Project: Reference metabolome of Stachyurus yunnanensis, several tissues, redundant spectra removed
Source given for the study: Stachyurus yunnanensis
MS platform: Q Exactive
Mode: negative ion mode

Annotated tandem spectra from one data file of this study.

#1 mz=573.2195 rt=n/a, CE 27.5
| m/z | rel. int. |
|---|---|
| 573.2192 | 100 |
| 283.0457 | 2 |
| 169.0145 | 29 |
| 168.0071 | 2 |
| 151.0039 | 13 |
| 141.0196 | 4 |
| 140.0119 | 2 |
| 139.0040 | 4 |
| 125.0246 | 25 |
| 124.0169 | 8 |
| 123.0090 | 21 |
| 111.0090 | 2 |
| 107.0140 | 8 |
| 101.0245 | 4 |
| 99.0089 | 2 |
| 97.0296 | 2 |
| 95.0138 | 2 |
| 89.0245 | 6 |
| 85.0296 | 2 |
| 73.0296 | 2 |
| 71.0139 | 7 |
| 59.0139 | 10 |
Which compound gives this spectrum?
Ion formula C26H37O14-; adduct and structure open.
Assigned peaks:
  m/z 59.0139 C2H3O2-
  m/z 71.0139 C3H3O2-
  m/z 73.0296 C3H5O2-
  m/z 85.0296 C4H5O2-
  m/z 89.0245 C3H5O3-
  m/z 95.0138 C5H3O2-
  m/z 97.0296 C5H5O2-
  m/z 99.0089 C4H3O3-
  m/z 101.0245 C4H5O3-
  m/z 111.0090 C5H3O3-
  m/z 124.0169 C6H4O3-•
  m/z 125.0246 C6H5O3-
  m/z 141.0196 C6H5O4-
  m/z 169.0145 C7H5O5-
  m/z 283.0457 C12H11O8-
  m/z 573.2192 C26H37O14- (precursor)

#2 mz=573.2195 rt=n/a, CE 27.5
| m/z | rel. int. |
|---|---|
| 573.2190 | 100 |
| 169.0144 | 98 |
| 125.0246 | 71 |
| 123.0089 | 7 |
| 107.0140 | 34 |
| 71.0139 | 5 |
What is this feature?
Ion C26H37O14-, likely [M-H]- of C26H38O14; structure open.
Assigned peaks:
  m/z 71.0139 C3H3O2-
  m/z 125.0246 C6H5O3-
  m/z 169.0144 C7H5O5-
  m/z 573.2190 C26H37O14- (precursor)

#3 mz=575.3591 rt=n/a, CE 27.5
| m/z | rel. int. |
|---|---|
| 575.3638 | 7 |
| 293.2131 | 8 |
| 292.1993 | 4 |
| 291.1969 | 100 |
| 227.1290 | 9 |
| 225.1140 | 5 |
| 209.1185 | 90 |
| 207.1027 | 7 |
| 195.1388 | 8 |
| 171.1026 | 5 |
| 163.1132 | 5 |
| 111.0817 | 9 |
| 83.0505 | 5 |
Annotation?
Ion C33H51O8-, likely [M-H]- of C33H52O8; structure open.
Assigned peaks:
  m/z 83.0505 C5H7O-
  m/z 111.0817 C7H11O-
  m/z 163.1132 C11H15O-
  m/z 171.1026 C9H15O3-
  m/z 195.1388 C12H19O2-
  m/z 207.1027 C12H15O3-
  m/z 209.1185 C12H17O3-
  m/z 225.1140 C12H17O4-
  m/z 227.1290 C12H19O4-
  m/z 291.1969 C18H27O3-
  m/z 293.2131 C18H29O3-
  m/z 575.3638 C33H51O8- (precursor)

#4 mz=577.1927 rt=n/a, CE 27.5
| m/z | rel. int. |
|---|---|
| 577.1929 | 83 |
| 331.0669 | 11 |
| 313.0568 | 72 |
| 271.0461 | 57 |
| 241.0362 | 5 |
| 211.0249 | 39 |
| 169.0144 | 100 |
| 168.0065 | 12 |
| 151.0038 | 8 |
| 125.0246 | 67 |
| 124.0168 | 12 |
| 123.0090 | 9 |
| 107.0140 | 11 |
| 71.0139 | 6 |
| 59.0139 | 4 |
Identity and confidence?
Ion C28H33O13-, likely [M-H]- of C28H34O13; structure open.
Assigned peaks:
  m/z 59.0139 C2H3O2-
  m/z 71.0139 C3H3O2-
  m/z 124.0168 C6H4O3-•
  m/z 125.0246 C6H5O3-
  m/z 168.0065 C7H4O5-•
  m/z 169.0144 C7H5O5-
  m/z 211.0249 C9H7O6-
  m/z 241.0362 C10H9O7-
  m/z 271.0461 C11H11O8-
  m/z 313.0568 C13H13O9-
  m/z 331.0669 C13H15O10-
  m/z 577.1929 C28H33O13- (precursor)

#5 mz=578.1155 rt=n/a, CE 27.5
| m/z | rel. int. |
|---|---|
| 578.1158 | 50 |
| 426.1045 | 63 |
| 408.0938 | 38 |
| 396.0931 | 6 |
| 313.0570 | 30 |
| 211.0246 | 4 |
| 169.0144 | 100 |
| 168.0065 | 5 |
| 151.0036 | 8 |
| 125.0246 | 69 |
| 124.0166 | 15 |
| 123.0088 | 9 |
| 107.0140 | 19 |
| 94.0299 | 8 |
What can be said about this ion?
Ion formula C25H24NO15-; adduct and structure open.
Assigned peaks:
  m/z 94.0299 C5H4NO-
  m/z 124.0166 C6H4O3-•
  m/z 125.0246 C6H5O3-
  m/z 169.0144 C7H5O5-
  m/z 211.0246 C9H7O6-
  m/z 313.0570 C13H13O9-
  m/z 396.0931 C17H18NO10-
  m/z 408.0938 C18H18NO10-
  m/z 426.1045 C18H20NO11-
  m/z 578.1158 C25H24NO15- (precursor)

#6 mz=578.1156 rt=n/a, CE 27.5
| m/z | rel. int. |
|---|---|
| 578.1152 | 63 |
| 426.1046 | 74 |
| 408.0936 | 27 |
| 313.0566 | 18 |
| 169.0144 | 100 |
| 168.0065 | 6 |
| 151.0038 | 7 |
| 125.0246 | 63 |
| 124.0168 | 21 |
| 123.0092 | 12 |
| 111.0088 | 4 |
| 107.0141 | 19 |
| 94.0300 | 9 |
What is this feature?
Ion formula C25H24NO15-; adduct and structure open.
Assigned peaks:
  m/z 94.0300 C5H4NO-
  m/z 111.0088 C5H3O3-
  m/z 124.0168 C6H4O3-•
  m/z 125.0246 C6H5O3-
  m/z 169.0144 C7H5O5-
  m/z 313.0566 C13H13O9-
  m/z 408.0936 C18H18NO10-
  m/z 426.1046 C18H20NO11-
  m/z 578.1152 C25H24NO15- (precursor)

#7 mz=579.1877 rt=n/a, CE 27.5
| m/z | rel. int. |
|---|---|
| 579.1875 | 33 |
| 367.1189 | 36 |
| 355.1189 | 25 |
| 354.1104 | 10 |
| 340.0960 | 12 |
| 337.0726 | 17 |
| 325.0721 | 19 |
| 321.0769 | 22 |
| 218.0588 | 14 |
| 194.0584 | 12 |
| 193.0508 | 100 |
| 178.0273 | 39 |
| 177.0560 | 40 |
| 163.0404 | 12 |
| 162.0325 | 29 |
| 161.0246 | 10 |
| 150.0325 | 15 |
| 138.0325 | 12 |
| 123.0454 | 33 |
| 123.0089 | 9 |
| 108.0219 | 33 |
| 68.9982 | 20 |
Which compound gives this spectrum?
Ion C31H31O11-, likely [M-H]- of C31H32O11; structure open.
Structure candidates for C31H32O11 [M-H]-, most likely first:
  COc1cc(C(=O)C(CO)Oc2c(OC)cc(C3Oc4c(OC)cc(C=CC=O)cc4C3CO)cc2OC)ccc1O (in silico), p=0.21
  not listed, p=0.79
Assigned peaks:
  m/z 68.9982 C3HO2-
  m/z 108.0219 C6H4O2-•
  m/z 123.0454 C7H7O2-
  m/z 138.0325 C7H6O3-•
  m/z 150.0325 C8H6O3-•
  m/z 161.0246 C9H5O3-
  m/z 162.0325 C9H6O3-•
  m/z 163.0404 C9H7O3-
  m/z 177.0560 C10H9O3-
  m/z 178.0273 C9H6O4-•
  m/z 193.0508 C10H9O4-
  m/z 194.0584 C10H10O4-•
  m/z 218.0588 C12H10O4-•
  m/z 321.0769 C19H13O5-
  m/z 325.0721 C18H13O6-
  m/z 337.0726 C19H13O6-
  m/z 340.0960 C19H16O6-•
  m/z 354.1104 C20H18O6-•
  m/z 355.1189 C20H19O6-
  m/z 367.1189 C21H19O6-
  m/z 579.1875 C31H31O11- (precursor)

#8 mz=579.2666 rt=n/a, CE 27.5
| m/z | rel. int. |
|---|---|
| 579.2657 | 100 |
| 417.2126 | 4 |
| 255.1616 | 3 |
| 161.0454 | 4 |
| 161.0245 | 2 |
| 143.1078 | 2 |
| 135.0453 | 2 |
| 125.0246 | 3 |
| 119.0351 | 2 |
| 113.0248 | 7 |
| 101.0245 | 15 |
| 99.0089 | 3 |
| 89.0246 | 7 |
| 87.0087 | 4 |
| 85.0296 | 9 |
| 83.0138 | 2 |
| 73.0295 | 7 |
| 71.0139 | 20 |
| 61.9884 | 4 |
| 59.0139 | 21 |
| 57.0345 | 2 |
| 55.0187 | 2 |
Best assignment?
Ion formula C26H43O14-; adduct and structure open.
Assigned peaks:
  m/z 55.0187 C3H3O-
  m/z 57.0345 C3H5O-
  m/z 59.0139 C2H3O2-
  m/z 71.0139 C3H3O2-
  m/z 73.0295 C3H5O2-
  m/z 83.0138 C4H3O2-
  m/z 85.0296 C4H5O2-
  m/z 87.0087 C3H3O3-
  m/z 89.0246 C3H5O3-
  m/z 99.0089 C4H3O3-
  m/z 101.0245 C4H5O3-
  m/z 113.0248 C5H5O3-
  m/z 119.0351 C4H7O4-
  m/z 125.0246 C6H5O3-
  m/z 135.0453 C8H7O2-
  m/z 143.1078 C8H15O2-
  m/z 161.0245 C9H5O3-
  m/z 161.0454 C6H9O5-
  m/z 417.2126 C20H33O9-
  m/z 579.2657 C26H43O14- (precursor)

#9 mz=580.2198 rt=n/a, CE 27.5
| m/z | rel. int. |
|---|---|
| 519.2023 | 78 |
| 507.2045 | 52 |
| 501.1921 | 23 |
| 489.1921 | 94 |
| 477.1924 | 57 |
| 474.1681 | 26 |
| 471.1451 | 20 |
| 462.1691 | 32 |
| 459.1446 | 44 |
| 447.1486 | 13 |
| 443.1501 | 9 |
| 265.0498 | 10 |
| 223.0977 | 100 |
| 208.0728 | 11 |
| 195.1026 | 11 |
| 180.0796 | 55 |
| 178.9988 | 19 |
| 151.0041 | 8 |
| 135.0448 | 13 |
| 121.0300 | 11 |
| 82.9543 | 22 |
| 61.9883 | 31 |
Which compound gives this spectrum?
Unassigned.

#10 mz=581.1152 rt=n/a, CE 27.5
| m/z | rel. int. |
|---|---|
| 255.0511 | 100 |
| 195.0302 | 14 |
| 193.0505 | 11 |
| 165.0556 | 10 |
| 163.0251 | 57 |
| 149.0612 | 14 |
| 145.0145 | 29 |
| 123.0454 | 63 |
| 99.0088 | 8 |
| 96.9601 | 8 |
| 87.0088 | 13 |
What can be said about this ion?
Best formula C25H26O16 as [M-H]-; not identified further.
Assigned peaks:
  m/z 87.0088 C3H3O3-
  m/z 99.0088 C4H3O3-
  m/z 123.0454 C7H7O2-
  m/z 145.0145 C5H5O5-
  m/z 149.0612 C9H9O2-
  m/z 163.0251 C5H7O6-
  m/z 165.0556 C9H9O3-
  m/z 193.0505 C10H9O4-
  m/z 195.0302 C9H7O5-
  m/z 255.0511 C11H11O7-

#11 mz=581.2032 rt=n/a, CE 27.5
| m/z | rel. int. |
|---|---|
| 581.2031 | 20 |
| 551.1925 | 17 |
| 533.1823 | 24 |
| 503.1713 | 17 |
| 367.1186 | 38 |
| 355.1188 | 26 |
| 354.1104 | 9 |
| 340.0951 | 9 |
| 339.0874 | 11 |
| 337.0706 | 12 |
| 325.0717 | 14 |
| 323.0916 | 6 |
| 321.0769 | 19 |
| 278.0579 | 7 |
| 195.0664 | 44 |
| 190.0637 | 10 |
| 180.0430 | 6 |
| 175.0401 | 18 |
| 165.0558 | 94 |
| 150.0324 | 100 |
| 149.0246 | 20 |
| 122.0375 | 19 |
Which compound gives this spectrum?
Ion C31H33O11-, likely [M-H]- of C31H34O11; structure open.
Structure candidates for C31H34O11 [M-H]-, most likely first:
  buddlenol A, COc1cc(C(O)C(CO)Oc2c(OC)cc(C3Oc4c(OC)cc(C=CC=O)cc4C3CO)cc2OC)ccc1O, p=0.44
  not listed, p=0.56
Assigned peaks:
  m/z 122.0375 C7H6O2-•
  m/z 149.0246 C8H5O3-
  m/z 150.0324 C8H6O3-•
  m/z 165.0558 C9H9O3-
  m/z 175.0401 C10H7O3-
  m/z 190.0637 C11H10O3-•
  m/z 195.0664 C10H11O4-
  m/z 321.0769 C19H13O5-
  m/z 325.0717 C18H13O6-
  m/z 339.0874 C19H15O6-
  m/z 355.1188 C20H19O6-
  m/z 367.1186 C21H19O6-
  m/z 503.1713 C29H27O8- (loss of C2H6O3)
  m/z 533.1823 C30H29O9- (loss of CH4O2)
  m/z 551.1925 C30H31O10- (loss of CH2O)
  m/z 581.2031 C31H33O11- (precursor)

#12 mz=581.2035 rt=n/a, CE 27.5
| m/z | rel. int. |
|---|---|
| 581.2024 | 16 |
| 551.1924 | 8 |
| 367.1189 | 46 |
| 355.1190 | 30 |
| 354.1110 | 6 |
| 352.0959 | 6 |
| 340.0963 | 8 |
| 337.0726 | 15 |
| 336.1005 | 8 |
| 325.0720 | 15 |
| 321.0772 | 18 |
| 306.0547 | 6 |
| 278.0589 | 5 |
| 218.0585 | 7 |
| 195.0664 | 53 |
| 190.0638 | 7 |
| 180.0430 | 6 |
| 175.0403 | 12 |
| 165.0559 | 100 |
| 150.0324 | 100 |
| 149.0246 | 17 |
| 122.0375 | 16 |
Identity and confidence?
Ion C31H33O11-, likely [M-H]- of C31H34O11; structure open.
Structure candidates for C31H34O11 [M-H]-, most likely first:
  buddlenol A, COc1cc(C(O)C(CO)Oc2c(OC)cc(C3Oc4c(OC)cc(C=CC=O)cc4C3CO)cc2OC)ccc1O, p=0.44
  not listed, p=0.56
Assigned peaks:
  m/z 122.0375 C7H6O2-•
  m/z 149.0246 C8H5O3-
  m/z 150.0324 C8H6O3-•
  m/z 165.0559 C9H9O3-
  m/z 175.0403 C10H7O3-
  m/z 195.0664 C10H11O4-
  m/z 321.0772 C19H13O5-
  m/z 325.0720 C18H13O6-
  m/z 337.0726 C19H13O6-
  m/z 355.1190 C20H19O6-
  m/z 367.1189 C21H19O6-
  m/z 551.1924 C30H31O10- (loss of CH2O)
  m/z 581.2024 C31H33O11- (precursor)

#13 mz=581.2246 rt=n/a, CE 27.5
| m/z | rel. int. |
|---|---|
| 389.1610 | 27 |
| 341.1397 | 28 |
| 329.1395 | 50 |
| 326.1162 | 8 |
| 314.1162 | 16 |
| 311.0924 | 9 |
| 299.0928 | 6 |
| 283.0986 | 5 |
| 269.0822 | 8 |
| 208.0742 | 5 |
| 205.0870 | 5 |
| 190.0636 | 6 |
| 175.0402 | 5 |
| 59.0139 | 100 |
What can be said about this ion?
Best ion formula, uncertain: C28H37O13-.
Assigned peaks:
  m/z 59.0139 C2H3O2-
  m/z 175.0402 C10H7O3-
  m/z 205.0870 C12H13O3-
  m/z 269.0822 C16H13O4-
  m/z 283.0986 C17H15O4-
  m/z 299.0928 C17H15O5-
  m/z 311.0924 C18H15O5-
  m/z 314.1162 C18H18O5-•
  m/z 329.1395 C19H21O5-
  m/z 341.1397 C20H21O5-
  m/z 389.1610 C21H25O7-

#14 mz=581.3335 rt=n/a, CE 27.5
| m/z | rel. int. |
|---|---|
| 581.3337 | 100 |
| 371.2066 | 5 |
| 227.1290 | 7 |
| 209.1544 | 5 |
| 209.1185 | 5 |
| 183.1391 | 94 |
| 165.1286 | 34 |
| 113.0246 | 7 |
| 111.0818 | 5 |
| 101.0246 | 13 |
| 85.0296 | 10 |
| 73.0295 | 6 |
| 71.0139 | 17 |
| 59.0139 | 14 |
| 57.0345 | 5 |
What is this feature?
Best ion formula, uncertain: C31H49O10-.
Assigned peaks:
  m/z 57.0345 C3H5O-
  m/z 59.0139 C2H3O2-
  m/z 71.0139 C3H3O2-
  m/z 73.0295 C3H5O2-
  m/z 85.0296 C4H5O2-
  m/z 101.0246 C4H5O3-
  m/z 111.0818 C7H11O-
  m/z 113.0246 C5H5O3-
  m/z 165.1286 C11H17O-
  m/z 183.1391 C11H19O2-
  m/z 209.1185 C12H17O3-
  m/z 209.1544 C13H21O2-
  m/z 227.1290 C12H19O4-
  m/z 371.2066 C19H31O7-
  m/z 581.3337 C31H49O10- (precursor)

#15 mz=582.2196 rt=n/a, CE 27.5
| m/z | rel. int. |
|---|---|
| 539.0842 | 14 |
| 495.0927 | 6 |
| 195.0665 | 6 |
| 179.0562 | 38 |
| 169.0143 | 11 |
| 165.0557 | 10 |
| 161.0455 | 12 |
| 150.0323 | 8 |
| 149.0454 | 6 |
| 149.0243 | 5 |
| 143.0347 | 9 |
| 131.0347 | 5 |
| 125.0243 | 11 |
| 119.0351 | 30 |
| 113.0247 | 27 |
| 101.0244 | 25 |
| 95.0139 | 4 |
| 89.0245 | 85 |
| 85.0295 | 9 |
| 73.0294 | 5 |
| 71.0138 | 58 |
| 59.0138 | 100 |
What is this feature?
Ion formula C27H36NO13-; adduct and structure open.
Assigned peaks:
  m/z 59.0138 C2H3O2-
  m/z 71.0138 C3H3O2-
  m/z 73.0294 C3H5O2-
  m/z 85.0295 C4H5O2-
  m/z 89.0245 C3H5O3-
  m/z 95.0139 C5H3O2-
  m/z 101.0244 C4H5O3-
  m/z 113.0247 C5H5O3-
  m/z 119.0351 C4H7O4-
  m/z 125.0243 C6H5O3-
  m/z 131.0347 C5H7O4-
  m/z 143.0347 C6H7O4-
  m/z 149.0243 C8H5O3-
  m/z 149.0454 C5H9O5-
  m/z 161.0455 C6H9O5-
  m/z 165.0557 C9H9O3-
  m/z 169.0143 C7H5O5-
  m/z 179.0562 C6H11O6-
  m/z 195.0665 C10H11O4-

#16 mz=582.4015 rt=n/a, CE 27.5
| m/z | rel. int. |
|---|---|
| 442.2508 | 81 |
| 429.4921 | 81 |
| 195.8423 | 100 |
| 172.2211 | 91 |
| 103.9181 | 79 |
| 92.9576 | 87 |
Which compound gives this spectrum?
Unassigned.

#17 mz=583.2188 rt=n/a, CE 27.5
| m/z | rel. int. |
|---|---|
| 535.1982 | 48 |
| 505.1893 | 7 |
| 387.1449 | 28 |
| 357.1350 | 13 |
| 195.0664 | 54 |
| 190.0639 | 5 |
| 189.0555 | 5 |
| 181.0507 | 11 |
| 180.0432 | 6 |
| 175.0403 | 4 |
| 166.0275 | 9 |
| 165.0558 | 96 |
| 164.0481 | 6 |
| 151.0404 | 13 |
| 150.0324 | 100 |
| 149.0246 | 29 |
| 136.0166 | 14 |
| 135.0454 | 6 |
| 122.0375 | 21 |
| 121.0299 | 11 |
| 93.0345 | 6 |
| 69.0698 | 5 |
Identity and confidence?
Ion formula C31H35O11-; adduct and structure open.
Assigned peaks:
  m/z 93.0345 C6H5O-
  m/z 121.0299 C7H5O2-
  m/z 122.0375 C7H6O2-•
  m/z 135.0454 C8H7O2-
  m/z 136.0166 C7H4O3-•
  m/z 149.0246 C8H5O3-
  m/z 150.0324 C8H6O3-•
  m/z 151.0404 C8H7O3-
  m/z 165.0558 C9H9O3-
  m/z 175.0403 C10H7O3-
  m/z 181.0507 C9H9O4-
  m/z 189.0555 C11H9O3-
  m/z 195.0664 C10H11O4-
  m/z 357.1350 C20H21O6-
  m/z 387.1449 C21H23O7-
  m/z 505.1893 C29H29O8- (loss of C2H6O3)
  m/z 535.1982 C30H31O9- (loss of CH4O2)

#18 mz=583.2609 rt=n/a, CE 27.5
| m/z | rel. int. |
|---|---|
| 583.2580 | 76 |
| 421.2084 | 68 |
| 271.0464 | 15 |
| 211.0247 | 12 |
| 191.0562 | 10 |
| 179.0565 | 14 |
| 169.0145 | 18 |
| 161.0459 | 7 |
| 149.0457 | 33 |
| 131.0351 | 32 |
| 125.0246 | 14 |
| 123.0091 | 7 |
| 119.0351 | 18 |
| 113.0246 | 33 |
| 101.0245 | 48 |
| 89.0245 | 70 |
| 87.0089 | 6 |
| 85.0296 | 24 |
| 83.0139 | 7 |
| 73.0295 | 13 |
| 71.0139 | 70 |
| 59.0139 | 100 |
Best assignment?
Unknown.

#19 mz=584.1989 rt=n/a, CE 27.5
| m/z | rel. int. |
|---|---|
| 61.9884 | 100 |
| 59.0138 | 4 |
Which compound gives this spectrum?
Precursor ion composition C26H34NO14-; no structure assigned.
Assigned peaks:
  m/z 59.0138 C2H3O2-

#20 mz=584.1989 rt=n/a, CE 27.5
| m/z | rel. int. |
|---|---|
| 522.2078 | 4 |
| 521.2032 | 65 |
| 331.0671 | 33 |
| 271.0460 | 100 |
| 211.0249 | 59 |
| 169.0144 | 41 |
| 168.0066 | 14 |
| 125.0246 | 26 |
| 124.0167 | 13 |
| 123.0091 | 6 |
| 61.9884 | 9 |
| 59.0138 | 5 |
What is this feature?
Ion C26H34NO14-, likely [M-H]- of C26H35NO14; structure open.
Assigned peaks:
  m/z 59.0138 C2H3O2-
  m/z 124.0167 C6H4O3-•
  m/z 125.0246 C6H5O3-
  m/z 168.0066 C7H4O5-•
  m/z 169.0144 C7H5O5-
  m/z 211.0249 C9H7O6-
  m/z 271.0460 C11H11O8-
  m/z 331.0671 C13H15O10-

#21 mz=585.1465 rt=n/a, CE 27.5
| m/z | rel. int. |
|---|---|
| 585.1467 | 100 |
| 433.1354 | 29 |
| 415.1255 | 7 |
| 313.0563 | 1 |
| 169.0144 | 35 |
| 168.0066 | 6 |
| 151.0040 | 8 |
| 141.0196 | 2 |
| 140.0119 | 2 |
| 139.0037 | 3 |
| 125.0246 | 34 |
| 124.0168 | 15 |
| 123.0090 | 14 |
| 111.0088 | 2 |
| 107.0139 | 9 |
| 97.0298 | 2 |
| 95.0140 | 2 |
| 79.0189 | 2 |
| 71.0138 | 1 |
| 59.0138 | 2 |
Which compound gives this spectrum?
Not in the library, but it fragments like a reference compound (CCCCC(OC1OC(COC(=O)c2cc(O)c(O)c(O)c2)C(OC(=O)c2cc(O)c(O)c(O)c2)C(O)C1O)C(C)CC(=O)O) offset by -54.0470 = -C4H6. So [M-H]- of C25H30O16. The link is tentative.
Assigned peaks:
  m/z 59.0138 C2H3O2-
  m/z 95.0140 C5H3O2-
  m/z 125.0246 C6H5O3-
  m/z 168.0066 C7H4O5-•
  m/z 169.0144 C7H5O5-
  m/z 313.0563 C13H13O9-
  m/z 415.1255 C18H23O11-
  m/z 433.1354 C18H25O12-
  m/z 585.1467 C25H29O16- (precursor)

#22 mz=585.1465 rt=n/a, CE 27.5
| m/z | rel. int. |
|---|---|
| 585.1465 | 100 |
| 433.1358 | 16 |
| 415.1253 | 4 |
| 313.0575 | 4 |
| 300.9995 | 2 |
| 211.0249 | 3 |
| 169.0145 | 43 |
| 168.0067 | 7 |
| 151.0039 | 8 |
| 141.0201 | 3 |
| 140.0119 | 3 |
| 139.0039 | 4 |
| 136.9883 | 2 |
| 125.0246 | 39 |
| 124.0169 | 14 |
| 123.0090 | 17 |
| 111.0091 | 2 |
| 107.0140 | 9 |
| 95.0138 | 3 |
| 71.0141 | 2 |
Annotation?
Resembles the [M-H]- spectrum of a known compound (CCCCC(OC1OC(COC(=O)c2cc(O)c(O)c(O)c2)C(OC(=O)c2cc(O)c(O)c(O)c2)C(O)C1O)C(C)CC(=O)O, m/z 639.1931); the precursor differs by -C4H6. So [M-H]- of C25H30O16. The link is tentative.
Assigned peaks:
  m/z 95.0138 C5H3O2-
  m/z 125.0246 C6H5O3-
  m/z 168.0067 C7H4O5-•
  m/z 169.0145 C7H5O5-
  m/z 211.0249 C9H7O6-
  m/z 313.0575 C13H13O9-
  m/z 415.1253 C18H23O11-
  m/z 433.1358 C18H25O12-
  m/z 585.1465 C25H29O16- (precursor)

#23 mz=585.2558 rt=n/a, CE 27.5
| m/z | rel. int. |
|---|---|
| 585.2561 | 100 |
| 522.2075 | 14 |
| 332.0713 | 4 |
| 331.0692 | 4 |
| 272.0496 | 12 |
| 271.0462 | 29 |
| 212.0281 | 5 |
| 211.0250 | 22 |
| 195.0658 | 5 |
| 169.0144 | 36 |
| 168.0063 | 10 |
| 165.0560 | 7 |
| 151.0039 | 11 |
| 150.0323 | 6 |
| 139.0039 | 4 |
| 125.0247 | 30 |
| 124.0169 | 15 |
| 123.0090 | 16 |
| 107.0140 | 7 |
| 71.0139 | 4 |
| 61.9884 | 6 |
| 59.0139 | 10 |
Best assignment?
Ion formula C28H41O13-; adduct and structure open.
Assigned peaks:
  m/z 59.0139 C2H3O2-
  m/z 71.0139 C3H3O2-
  m/z 124.0169 C6H4O3-•
  m/z 125.0247 C6H5O3-
  m/z 150.0323 C8H6O3-•
  m/z 165.0560 C9H9O3-
  m/z 168.0063 C7H4O5-•
  m/z 169.0144 C7H5O5-
  m/z 195.0658 C10H11O4-
  m/z 211.0250 C9H7O6-
  m/z 271.0462 C11H11O8-
  m/z 585.2561 C28H41O13- (precursor)

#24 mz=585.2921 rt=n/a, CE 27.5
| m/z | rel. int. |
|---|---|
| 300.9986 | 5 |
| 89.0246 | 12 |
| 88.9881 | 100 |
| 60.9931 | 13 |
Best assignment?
Ion C29H45O12-; neutral C29H46O12, RDBE 7; structure open.
Assigned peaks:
  m/z 60.9931 CHO3-
  m/z 88.9881 C2HO4-
  m/z 89.0246 C3H5O3-

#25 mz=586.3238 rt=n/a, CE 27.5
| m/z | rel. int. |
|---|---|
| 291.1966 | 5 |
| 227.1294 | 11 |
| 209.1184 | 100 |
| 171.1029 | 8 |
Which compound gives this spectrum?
Unassigned.
